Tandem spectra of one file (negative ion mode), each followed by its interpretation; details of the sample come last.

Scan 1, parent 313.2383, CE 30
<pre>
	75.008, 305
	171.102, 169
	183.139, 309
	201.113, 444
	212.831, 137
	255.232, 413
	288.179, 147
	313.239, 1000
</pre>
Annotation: Ion formula C18H33O4-; adduct and structure open. Likely class: Fatty Acyls. Possibly formed in the source. Confidence 0.91. tR 14.2 min.
Peaks:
  m/z 313.239 C18H33O4- precursor
  m/z 255.232 C16H31O2- loss of C2H2O2
  m/z 201.113 C10H17O4- loss of C8H16
  m/z 183.139 C11H19O2- loss of C7H14O2
  m/z 171.102 C9H15O3- loss of C9H18O
  m/z 75.008 C2H3O3-

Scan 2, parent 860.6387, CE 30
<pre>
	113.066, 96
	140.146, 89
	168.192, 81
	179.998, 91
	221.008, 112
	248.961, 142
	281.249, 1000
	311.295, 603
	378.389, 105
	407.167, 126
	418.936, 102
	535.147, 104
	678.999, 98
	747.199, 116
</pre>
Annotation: [M+HCOO]- of PC 38:1, C46H90NO8P. Confidence 1.00. tR 14.3 min.
Peaks:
  m/z 311.295 C20H39O2-
  m/z 281.249 C18H33O2-

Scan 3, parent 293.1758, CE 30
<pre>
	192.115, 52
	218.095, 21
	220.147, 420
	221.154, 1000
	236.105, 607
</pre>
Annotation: Level 4: C17H25O4-. tR 14.2 min.
Peaks:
  m/z 236.105 C13H16O4-•
  m/z 221.154 C14H21O2- loss of C3H4O2
  m/z 220.147 C14H20O2-•

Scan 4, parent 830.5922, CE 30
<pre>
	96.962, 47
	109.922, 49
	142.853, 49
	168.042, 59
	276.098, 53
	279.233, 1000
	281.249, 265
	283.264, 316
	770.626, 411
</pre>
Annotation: Ion C45H85NO10P-, likely [M+HCOO]- of C44H84NO8P; structure open. Likely class: Glycerophospholipids. Confidence 0.97. tR 13.7 min.
Peaks:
  m/z 283.264 C18H35O2-
  m/z 281.249 C18H33O2-
  m/z 279.233 C18H31O2-
  m/z 168.042 C4H11NO4P-

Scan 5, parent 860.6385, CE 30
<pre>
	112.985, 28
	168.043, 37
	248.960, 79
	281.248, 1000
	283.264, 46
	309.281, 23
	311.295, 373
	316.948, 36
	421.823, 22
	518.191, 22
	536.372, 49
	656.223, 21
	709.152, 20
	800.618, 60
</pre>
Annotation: Lipid: PC 18:1_20:0 (C46H90NO8P, [M+HCOO]-). tR 13.9 min.
Peaks:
  m/z 800.618 C45H87NO8P- loss of C2H4O2
  m/z 536.372 C27H55NO7P-
  m/z 311.295 C20H39O2-
  m/z 283.264 C18H35O2-
  m/z 281.248 C18H33O2-

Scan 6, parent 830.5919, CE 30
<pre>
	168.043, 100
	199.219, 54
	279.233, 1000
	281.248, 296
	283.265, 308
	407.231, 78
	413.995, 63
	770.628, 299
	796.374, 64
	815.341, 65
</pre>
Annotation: Ion C45H85NO10P-, likely [M+HCOO]- of C44H84NO8P; structure open. Likely class: Glycerophospholipids. Confidence 0.97. tR 13.8 min.
Peaks:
  m/z 283.265 C18H35O2-
  m/z 281.248 C18H33O2-
  m/z 279.233 C18H31O2-
  m/z 168.043 C4H11NO4P-

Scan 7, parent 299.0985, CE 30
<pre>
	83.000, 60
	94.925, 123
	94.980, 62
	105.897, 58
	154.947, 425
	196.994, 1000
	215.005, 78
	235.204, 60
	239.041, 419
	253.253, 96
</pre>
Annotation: Unassigned. tR 14.5 min.

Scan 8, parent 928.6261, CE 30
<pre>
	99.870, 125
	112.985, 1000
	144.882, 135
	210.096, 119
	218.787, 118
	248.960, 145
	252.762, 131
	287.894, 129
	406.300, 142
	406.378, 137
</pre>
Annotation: Ion formula C48H92NNaO12P-; adduct and structure open. This ion alone may not settle the call. Confidence 0.90. tR 13.8 min.
Peaks:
  m/z 112.985 C2H2NaO4-

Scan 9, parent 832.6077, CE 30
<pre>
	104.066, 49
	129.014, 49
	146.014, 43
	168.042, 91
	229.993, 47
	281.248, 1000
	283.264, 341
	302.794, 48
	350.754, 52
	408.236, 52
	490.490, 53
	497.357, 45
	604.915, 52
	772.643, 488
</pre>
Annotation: [M+HCOO]- of PC 36:1, C44H86NO8P. Confidence 0.92. tR 14.0 min.
Peaks:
  m/z 283.264 C18H35O2-
  m/z 281.248 C18H33O2-
  m/z 168.042 C4H11NO4P-

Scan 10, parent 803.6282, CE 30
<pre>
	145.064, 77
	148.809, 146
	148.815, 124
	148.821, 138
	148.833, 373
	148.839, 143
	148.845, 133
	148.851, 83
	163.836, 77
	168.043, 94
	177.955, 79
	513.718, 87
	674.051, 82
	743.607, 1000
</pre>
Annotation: Lipid: SM 38:1;O2 (C43H87N2O6P, [M+HCOO]-). tR 13.9 min.
Peaks:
  m/z 743.607 C42H84N2O6P- loss of C2H4O2
  m/z 177.955 C3HNO6P-
  m/z 168.043 C4H11NO4P-

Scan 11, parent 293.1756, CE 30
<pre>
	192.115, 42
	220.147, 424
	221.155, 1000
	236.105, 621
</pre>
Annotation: Level 4: C17H25O4-. tR 14.5 min.
Peaks:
  m/z 236.105 C13H16O4-•
  m/z 221.155 C14H21O2- loss of C3H4O2
  m/z 220.147 C14H20O2-•

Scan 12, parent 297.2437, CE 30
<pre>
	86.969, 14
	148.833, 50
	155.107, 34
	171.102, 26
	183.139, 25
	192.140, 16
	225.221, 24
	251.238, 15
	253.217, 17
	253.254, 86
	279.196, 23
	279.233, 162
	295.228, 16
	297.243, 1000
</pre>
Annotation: Ion formula C18H33O3-; adduct and structure open. Likely class: Fatty Acyls. Confidence 1.00. tR 14.6 min.
Peaks:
  m/z 297.243 C18H33O3- precursor
  m/z 279.233 C18H31O2- loss of H2O
  m/z 253.254 C17H33O- loss of CO2
  m/z 253.217 C16H29O2- loss of C2H4O
  m/z 251.238 C17H31O- loss of CH2O2
  m/z 225.221 C15H29O- loss of C3H4O2
  m/z 183.139 C11H19O2- loss of C7H14O
  m/z 171.102 C9H15O3- loss of C9H18
  m/z 155.107 C9H15O2- loss of C9H18O

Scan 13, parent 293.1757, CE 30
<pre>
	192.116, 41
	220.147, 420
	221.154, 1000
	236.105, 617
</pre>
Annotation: Level 4: C17H25O4-. tR 13.8 min.
Peaks:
  m/z 236.105 C13H16O4-•
  m/z 221.154 C14H21O2- loss of C3H4O2
  m/z 220.147 C14H20O2-•

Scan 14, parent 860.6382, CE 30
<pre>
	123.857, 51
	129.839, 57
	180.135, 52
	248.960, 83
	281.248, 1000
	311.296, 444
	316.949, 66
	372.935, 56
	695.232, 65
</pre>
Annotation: Ion C47H91NO10P-, likely [M+HCOO]- of C46H90NO8P; structure open. Likely class: Glycerophospholipids. Confidence 0.94. tR 14.1 min.
Peaks:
  m/z 311.296 C20H39O2-
  m/z 281.248 C18H33O2-

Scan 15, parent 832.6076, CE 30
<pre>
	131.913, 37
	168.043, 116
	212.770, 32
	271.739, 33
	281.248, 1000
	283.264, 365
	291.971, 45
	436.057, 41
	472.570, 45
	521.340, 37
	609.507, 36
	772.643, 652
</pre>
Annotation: [M+HCOO]- of PC 36:1, C44H86NO8P. Confidence 0.93. tR 13.9 min.
Peaks:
  m/z 283.264 C18H35O2-
  m/z 281.248 C18H33O2-
  m/z 168.043 C4H11NO4P-

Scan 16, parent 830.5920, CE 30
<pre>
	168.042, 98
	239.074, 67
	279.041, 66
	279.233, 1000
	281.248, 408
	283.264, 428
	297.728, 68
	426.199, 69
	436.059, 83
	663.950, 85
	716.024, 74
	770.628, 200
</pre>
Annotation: Ion C45H85NO10P-, likely [M+HCOO]- of C44H84NO8P; structure open. Likely class: Glycerophospholipids. Confidence 0.95. tR 13.9 min.
Peaks:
  m/z 283.264 C18H35O2-
  m/z 281.248 C18H33O2-
  m/z 279.233 C18H31O2-
  m/z 168.042 C4H11NO4P-

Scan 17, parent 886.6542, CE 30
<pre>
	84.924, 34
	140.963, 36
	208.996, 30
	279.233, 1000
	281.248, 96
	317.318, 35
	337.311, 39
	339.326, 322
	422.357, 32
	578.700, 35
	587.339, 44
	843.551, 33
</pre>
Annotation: Ion C49H93NO10P-, likely [M+HCOO]- of C48H92NO8P; structure open. Likely class: Glycerophospholipids. Confidence 0.92. tR 13.9 min.
Peaks:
  m/z 587.339 C30H52O9P-
  m/z 339.326 C22H43O2-
  m/z 281.248 C18H33O2-
  m/z 279.233 C18H31O2-

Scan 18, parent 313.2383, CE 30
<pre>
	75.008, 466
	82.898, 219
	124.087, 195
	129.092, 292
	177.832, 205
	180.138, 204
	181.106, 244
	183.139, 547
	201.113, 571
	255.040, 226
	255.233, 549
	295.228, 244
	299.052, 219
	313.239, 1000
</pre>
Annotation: Ion formula C18H33O4-; adduct and structure open. Possibly formed in the source. Confidence 1.00. tR 13.9 min.
Peaks:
  m/z 313.239 C18H33O4- precursor
  m/z 295.228 C18H31O3- loss of H2O
  m/z 255.233 C16H31O2- loss of C2H2O2
  m/z 201.113 C10H17O4- loss of C8H16
  m/z 183.139 C11H19O2- loss of C7H14O2
  m/z 129.092 C7H13O2- loss of C11H20O2
  m/z 75.008 C2H3O3-

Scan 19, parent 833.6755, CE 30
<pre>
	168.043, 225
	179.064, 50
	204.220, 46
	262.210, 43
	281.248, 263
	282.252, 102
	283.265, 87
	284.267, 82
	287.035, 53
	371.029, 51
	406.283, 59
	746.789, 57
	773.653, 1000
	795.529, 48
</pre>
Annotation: SM 40:0;O2, C45H93N2O6P, [M+HCOO]-; sphingomyelin by its class-specific fragments. tR 14.0 min.
Peaks:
  m/z 773.653 C44H90N2O6P- loss of C2H4O2
  m/z 283.265 C18H35O2-
  m/z 281.248 C18H33O2-
  m/z 168.043 C4H11NO4P-

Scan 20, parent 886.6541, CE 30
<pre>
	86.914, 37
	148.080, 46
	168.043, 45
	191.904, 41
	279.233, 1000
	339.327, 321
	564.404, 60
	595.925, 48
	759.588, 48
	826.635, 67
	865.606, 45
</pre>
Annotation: Lipid: PC 18:2_22:0 (C48H92NO8P, [M+HCOO]-). tR 14.2 min.
Peaks:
  m/z 826.635 C47H89NO8P- loss of C2H4O2
  m/z 759.588 C43H84O8P- loss of C6H9NO2
  m/z 564.404 C29H59NO7P-
  m/z 339.327 C22H43O2-
  m/z 279.233 C18H31O2-
  m/z 168.043 C4H11NO4P-

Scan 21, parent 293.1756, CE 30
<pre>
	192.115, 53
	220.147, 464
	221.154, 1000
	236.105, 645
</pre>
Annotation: The ion is best explained as C17H25O4-. tR 14.4 min.
Peaks:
  m/z 236.105 C13H16O4-•
  m/z 221.154 C14H21O2- loss of C3H4O2
  m/z 220.147 C14H20O2-•

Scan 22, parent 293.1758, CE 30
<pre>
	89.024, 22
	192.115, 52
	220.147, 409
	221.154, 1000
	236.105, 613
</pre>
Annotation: Precursor ion composition C17H25O4-; no structure assigned. tR 13.9 min.
Peaks:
  m/z 236.105 C13H16O4-•
  m/z 221.154 C14H21O2- loss of C3H4O2
  m/z 220.147 C14H20O2-•

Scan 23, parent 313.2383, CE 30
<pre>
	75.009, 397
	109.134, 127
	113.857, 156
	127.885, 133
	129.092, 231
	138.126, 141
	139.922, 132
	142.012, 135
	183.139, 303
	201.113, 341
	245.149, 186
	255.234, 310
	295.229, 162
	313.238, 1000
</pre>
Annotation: Ion formula C18H33O4-; adduct and structure open. Likely class: Fatty Acyls. Possibly formed in the source. Confidence 1.00. tR 14.1 min.
Peaks:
  m/z 313.238 C18H33O4- precursor
  m/z 295.229 C18H31O3- loss of H2O
  m/z 255.234 C16H31O2- loss of C2H2O2
  m/z 201.113 C10H17O4- loss of C8H16
  m/z 183.139 C11H19O2- loss of C7H14O2
  m/z 129.092 C7H13O2- loss of C11H20O2
  m/z 75.009 C2H3O3-

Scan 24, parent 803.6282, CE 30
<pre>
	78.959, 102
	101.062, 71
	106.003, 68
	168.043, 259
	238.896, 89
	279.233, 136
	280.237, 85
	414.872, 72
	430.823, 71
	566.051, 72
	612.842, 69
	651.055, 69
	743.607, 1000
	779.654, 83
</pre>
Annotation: SM 38:1;O2, C43H87N2O6P, [M+HCOO]-; sphingomyelin by its class-specific fragments. Only the total of carbons and double bonds is known. tR 13.8 min.
Peaks:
  m/z 743.607 C42H84N2O6P- loss of C2H4O2
  m/z 279.233 C18H31O2-
  m/z 168.043 C4H11NO4P-
  m/z 78.959 O3P-

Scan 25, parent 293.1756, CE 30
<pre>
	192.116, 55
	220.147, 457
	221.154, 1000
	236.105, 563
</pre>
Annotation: The ion is best explained as C17H25O4-. tR 14.3 min.
Peaks:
  m/z 236.105 C13H16O4-•
  m/z 221.154 C14H21O2- loss of C3H4O2
  m/z 220.147 C14H20O2-•

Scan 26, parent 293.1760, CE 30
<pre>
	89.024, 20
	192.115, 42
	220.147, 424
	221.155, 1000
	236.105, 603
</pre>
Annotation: The ion is best explained as C17H25O4-. tR 14.6 min.
Peaks:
  m/z 236.105 C13H16O4-•
  m/z 221.155 C14H21O2- loss of C3H4O2
  m/z 220.147 C14H20O2-•

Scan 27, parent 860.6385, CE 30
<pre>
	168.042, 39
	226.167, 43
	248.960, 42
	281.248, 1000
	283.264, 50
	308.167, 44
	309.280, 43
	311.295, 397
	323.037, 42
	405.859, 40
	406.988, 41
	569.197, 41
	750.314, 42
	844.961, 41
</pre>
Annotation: Ion C47H91NO10P-, likely [M+HCOO]- of C46H90NO8P; structure open. Likely class: Glycerophospholipids. Confidence 0.94. tR 14.1 min.
Peaks:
  m/z 311.295 C20H39O2-
  m/z 309.280 C20H37O2-
  m/z 308.167 C20H22NO2-
  m/z 283.264 C18H35O2-
  m/z 281.248 C18H33O2-

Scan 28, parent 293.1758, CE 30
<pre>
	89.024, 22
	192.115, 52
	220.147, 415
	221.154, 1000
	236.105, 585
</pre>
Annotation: The ion is best explained as C17H25O4-. tR 14.0 min.
Peaks:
  m/z 236.105 C13H16O4-•
  m/z 221.154 C14H21O2- loss of C3H4O2
  m/z 220.147 C14H20O2-•

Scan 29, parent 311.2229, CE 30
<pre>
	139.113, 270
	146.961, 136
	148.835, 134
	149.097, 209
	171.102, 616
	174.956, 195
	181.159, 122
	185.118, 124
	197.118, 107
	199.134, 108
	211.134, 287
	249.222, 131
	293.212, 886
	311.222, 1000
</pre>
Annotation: Ion formula C18H31O4-; adduct and structure open. Confidence 1.00. tR 14.6 min.
Peaks:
  m/z 311.222 C18H31O4- precursor
  m/z 293.212 C18H29O3- loss of H2O
  m/z 249.222 C17H29O- loss of CH2O3
  m/z 211.134 C12H19O3- loss of C6H12O
  m/z 199.134 C11H19O3- loss of C7H12O
  m/z 197.118 C11H17O3- loss of C7H14O
  m/z 185.118 C10H17O3- loss of C8H14O
  m/z 181.159 C12H21O- loss of C6H10O3
  m/z 171.102 C9H15O3- loss of C9H16O
  m/z 149.097 C10H13O- loss of C8H18O3
  m/z 139.113 C9H15O- loss of C9H16O3

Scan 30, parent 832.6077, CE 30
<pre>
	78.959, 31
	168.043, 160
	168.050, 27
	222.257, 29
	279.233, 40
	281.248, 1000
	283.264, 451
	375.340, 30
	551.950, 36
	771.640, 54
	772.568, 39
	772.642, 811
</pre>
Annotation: [M+HCOO]- of PC 36:1, C44H86NO8P. Confidence 0.95. tR 13.8 min.
Peaks:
  m/z 283.264 C18H35O2-
  m/z 281.248 C18H33O2-
  m/z 279.233 C18H31O2-
  m/z 168.043 C4H11NO4P-

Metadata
Sample origin: Helicoverpa armigera
Instrument: Thermo Fusion Tribrid Orbitrap
This injection: material: whole larvae; medium: artificial diet; treatment: artificial diet (control); time: early response (0.5-6 h); method: negative mode; sample source: Early
Data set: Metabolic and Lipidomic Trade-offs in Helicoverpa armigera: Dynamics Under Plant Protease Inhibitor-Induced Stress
